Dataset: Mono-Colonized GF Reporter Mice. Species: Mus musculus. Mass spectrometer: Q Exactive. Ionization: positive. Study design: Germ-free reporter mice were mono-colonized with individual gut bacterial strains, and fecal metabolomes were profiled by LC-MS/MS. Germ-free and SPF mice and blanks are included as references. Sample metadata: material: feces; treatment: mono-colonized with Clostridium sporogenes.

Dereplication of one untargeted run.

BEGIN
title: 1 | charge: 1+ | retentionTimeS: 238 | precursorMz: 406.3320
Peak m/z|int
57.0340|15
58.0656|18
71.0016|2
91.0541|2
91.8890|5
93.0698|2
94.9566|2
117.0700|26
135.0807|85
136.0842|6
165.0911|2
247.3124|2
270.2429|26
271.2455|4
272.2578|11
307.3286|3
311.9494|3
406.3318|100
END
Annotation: Likely formula C25H44NO3 ([M]+, ion C25H44NO3+).
Ranked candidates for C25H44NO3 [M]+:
  0.07 CC(O)c1ccc(C[N+](C)(C)CCCCCCCCCCCCCC(=O)O)cc1 (in silico)
  0.04 CCCCCCCCCCCCOC(=O)C[N+](C)(C)C(C)C(O)c1ccccc1 (in silico)
  0.89 none of these
Peak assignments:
  m/z 406.3318 precursor
  m/z 272.2578 C16H34NO2+
  m/z 270.2429 C16H32NO2+
  m/z 135.0807 C9H11O+
  m/z 117.0700 C9H9+
  m/z 58.0656 C3H8N+
  m/z 57.0340 C3H5O+

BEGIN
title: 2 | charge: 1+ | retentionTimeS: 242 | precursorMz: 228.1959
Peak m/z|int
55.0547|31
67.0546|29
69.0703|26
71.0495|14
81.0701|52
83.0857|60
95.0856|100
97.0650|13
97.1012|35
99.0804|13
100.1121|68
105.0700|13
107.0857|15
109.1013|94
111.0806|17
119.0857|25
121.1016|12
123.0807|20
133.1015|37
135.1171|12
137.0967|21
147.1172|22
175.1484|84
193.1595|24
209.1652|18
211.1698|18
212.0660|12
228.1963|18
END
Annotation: The ion is C13H26NO2+.
Peak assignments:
  m/z 228.1963 precursor
  m/z 211.1698 C13H23O2+ (NH3 lost)
  m/z 193.1595 C13H21O+ (H2O + NH3 lost)
  m/z 175.1484 C13H19+ (2 H2O + NH3 lost)
  m/z 147.1172 C11H15+ (C2H11NO2 lost)
  m/z 135.1171 C10H15+ (C3H11NO2 lost)
  m/z 133.1015 C10H13+ (C3H13NO2 lost)
  m/z 123.0807 C8H11O+
  m/z 121.1016 C9H13+
  m/z 119.0857 C9H11+
  m/z 111.0806 C7H11O+
  m/z 109.1013 C8H13+
  m/z 107.0857 C8H11+
  m/z 105.0700 C8H9+
  m/z 100.1121 C6H14N+
  m/z 99.0804 C6H11O+
  m/z 97.1012 C7H13+
  m/z 97.0650 C6H9O+
  m/z 95.0856 C7H11+
  m/z 83.0857 C6H11+
  m/z 81.0701 C6H9+
  m/z 71.0495 C4H7O+
  m/z 69.0703 C5H9+
  m/z 67.0546 C5H7+
  m/z 55.0547 C4H7+

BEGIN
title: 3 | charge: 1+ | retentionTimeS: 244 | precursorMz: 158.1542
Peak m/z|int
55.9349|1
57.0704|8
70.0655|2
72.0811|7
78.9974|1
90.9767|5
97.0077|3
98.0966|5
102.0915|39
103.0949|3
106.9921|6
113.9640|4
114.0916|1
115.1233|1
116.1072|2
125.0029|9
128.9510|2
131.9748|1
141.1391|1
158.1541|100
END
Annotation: The ion is C9H20NO+.
Peak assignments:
  m/z 158.1541 precursor
  m/z 102.0915 C5H12NO+ (C4H8 lost)
  m/z 98.0966 C6H12N+ (C3H8O lost)
  m/z 72.0811 C4H10N+ (C5H10O lost)
  m/z 70.0655 C4H8N+ (C5H12O lost)
  m/z 57.0704 C4H9+

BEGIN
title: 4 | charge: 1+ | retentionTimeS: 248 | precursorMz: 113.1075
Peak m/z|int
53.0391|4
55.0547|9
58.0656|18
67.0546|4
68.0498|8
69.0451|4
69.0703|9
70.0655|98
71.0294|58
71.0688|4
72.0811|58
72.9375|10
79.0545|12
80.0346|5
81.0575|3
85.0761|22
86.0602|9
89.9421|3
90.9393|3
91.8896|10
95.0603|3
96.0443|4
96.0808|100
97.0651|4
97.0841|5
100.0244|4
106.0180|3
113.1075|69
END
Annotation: The ion is C6H13N2+.
Peak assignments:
  m/z 113.1075 precursor
  m/z 96.0808 C6H10N+ (NH3 lost)
  m/z 85.0761 C4H9N2+ (C2H4 lost)
  m/z 72.0811 C4H10N+ (C2H3N lost)
  m/z 70.0655 C4H8N+ (C2H5N lost)
  m/z 69.0703 C5H9+ (CH4N2 lost)
  m/z 69.0451 C3H5N2+ (C3H8 lost)
  m/z 68.0498 C4H6N+ (C2H7N lost)
  m/z 67.0546 C5H7+ (CH6N2 lost)
  m/z 58.0656 C3H8N+ (C3H5N lost)
  m/z 55.0547 C4H7+ (C2H6N2 lost)

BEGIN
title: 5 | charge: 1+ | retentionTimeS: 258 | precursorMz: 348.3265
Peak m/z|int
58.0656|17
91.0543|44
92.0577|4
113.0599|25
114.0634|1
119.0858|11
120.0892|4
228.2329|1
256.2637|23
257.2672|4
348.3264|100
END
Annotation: Likely formula C23H42NO ([M]+, ion C23H42NO+). Class: Benzene and substituted derivatives.
Ranked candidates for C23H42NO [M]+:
  0.20 C[N+](C)(CCCCCCCCCCCCCCO)Cc1ccccc1 (in silico)
  0.80 none of these
Peak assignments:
  m/z 348.3264 precursor
  m/z 256.2637 C16H34NO+ (C7H8 lost)
  m/z 119.0858 C9H11+
  m/z 91.0543 C7H7+
  m/z 58.0656 C3H8N+

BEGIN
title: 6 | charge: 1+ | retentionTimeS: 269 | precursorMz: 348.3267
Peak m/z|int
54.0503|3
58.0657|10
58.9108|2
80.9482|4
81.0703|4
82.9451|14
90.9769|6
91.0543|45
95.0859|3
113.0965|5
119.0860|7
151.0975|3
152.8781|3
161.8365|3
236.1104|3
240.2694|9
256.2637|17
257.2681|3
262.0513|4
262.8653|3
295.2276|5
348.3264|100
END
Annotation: The ion is C23H42NO+.
Peak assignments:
  m/z 348.3264 precursor
  m/z 256.2637 C16H34NO+ (C7H8 lost)
  m/z 240.2694 C16H34N+
  m/z 119.0860 C9H11+
  m/z 113.0965 C7H13O+
  m/z 95.0859 C7H11+
  m/z 91.0543 C7H7+
  m/z 81.0703 C6H9+
  m/z 58.0657 C3H8N+

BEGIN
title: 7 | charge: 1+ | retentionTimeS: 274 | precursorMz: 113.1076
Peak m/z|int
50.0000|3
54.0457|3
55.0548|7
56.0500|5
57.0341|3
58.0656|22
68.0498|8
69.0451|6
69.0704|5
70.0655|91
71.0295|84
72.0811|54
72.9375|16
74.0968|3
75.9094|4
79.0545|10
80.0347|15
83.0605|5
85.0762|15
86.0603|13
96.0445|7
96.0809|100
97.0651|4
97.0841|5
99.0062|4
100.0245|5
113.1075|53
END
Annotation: The ion is C6H13N2+.
Peak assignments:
  m/z 113.1075 precursor
  m/z 96.0809 C6H10N+ (NH3 lost)
  m/z 85.0762 C4H9N2+ (C2H4 lost)
  m/z 83.0605 C4H7N2+ (C2H6 lost)
  m/z 72.0811 C4H10N+ (C2H3N lost)
  m/z 70.0655 C4H8N+ (C2H5N lost)
  m/z 69.0704 C5H9+ (CH4N2 lost)
  m/z 69.0451 C3H5N2+ (C3H8 lost)
  m/z 68.0498 C4H6N+ (C2H7N lost)
  m/z 58.0656 C3H8N+ (C3H5N lost)
  m/z 56.0500 C3H6N+ (C3H7N lost)
  m/z 55.0548 C4H7+ (C2H6N2 lost)

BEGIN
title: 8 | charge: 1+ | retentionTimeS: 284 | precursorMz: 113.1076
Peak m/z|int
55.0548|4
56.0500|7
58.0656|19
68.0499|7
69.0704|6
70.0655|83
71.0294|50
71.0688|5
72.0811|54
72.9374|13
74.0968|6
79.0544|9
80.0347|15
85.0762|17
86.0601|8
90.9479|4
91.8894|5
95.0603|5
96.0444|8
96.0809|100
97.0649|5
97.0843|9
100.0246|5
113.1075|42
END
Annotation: The ion is C6H13N2+.
Peak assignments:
  m/z 113.1075 precursor
  m/z 96.0809 C6H10N+ (NH3 lost)
  m/z 85.0762 C4H9N2+ (C2H4 lost)
  m/z 74.0968 C4H12N+ (C2HN lost)
  m/z 72.0811 C4H10N+ (C2H3N lost)
  m/z 70.0655 C4H8N+ (C2H5N lost)
  m/z 69.0704 C5H9+ (CH4N2 lost)
  m/z 68.0499 C4H6N+ (C2H7N lost)
  m/z 58.0656 C3H8N+ (C3H5N lost)
  m/z 56.0500 C3H6N+ (C3H7N lost)
  m/z 55.0548 C4H7+ (C2H6N2 lost)

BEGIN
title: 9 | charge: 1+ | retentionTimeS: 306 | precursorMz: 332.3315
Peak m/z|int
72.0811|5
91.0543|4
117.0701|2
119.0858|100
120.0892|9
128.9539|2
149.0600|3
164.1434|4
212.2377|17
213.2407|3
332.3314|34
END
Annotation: The ion is C23H42N+.
Peak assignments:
  m/z 332.3314 precursor
  m/z 212.2377 C14H30N+
  m/z 119.0858 C9H11+
  m/z 72.0811 C4H10N+

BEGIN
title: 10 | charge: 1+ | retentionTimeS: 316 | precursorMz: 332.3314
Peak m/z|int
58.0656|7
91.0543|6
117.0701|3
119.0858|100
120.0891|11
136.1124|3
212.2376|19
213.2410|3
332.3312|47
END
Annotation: The ion is C23H42N+. Class: Benzene and substituted derivatives.
Peak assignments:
  m/z 332.3312 precursor
  m/z 212.2376 C14H30N+
  m/z 119.0858 C9H11+
  m/z 91.0543 C7H7+
  m/z 58.0656 C3H8N+

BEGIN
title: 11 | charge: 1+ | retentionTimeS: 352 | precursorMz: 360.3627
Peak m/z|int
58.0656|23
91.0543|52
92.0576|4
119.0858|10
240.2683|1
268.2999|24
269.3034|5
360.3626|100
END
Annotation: The ion is C25H46N+.
Peak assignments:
  m/z 360.3626 precursor
  m/z 268.2999 C18H38N+ (C7H8 lost)
  m/z 119.0858 C9H11+
  m/z 91.0543 C7H7+
  m/z 58.0656 C3H8N+

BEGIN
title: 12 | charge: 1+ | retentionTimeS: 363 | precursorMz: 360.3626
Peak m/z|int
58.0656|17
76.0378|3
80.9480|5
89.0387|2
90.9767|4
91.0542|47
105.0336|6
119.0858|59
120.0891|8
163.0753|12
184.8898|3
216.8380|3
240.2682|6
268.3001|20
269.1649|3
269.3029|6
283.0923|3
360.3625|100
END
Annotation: Likely formula C25H46N ([M]+, ion C25H46N+). Class: Benzene and substituted derivatives.
Ranked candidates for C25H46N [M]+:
  0.49 (4-ethylphenyl)methyl-dimethyl-tetradecylazanium, CCCCCCCCCCCCCC[N+](C)(C)Cc1ccc(CC)cc1
  0.13 Cetalkonium, CCCCCCCCCCCCCCCC[N+](C)(C)Cc1ccccc1
  0.38 none of these
Peak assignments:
  m/z 360.3625 precursor
  m/z 268.3001 C18H38N+ (C7H8 lost)
  m/z 240.2682 C16H34N+
  m/z 119.0858 C9H11+
  m/z 91.0542 C7H7+
  m/z 89.0387 C7H5+
  m/z 58.0656 C3H8N+
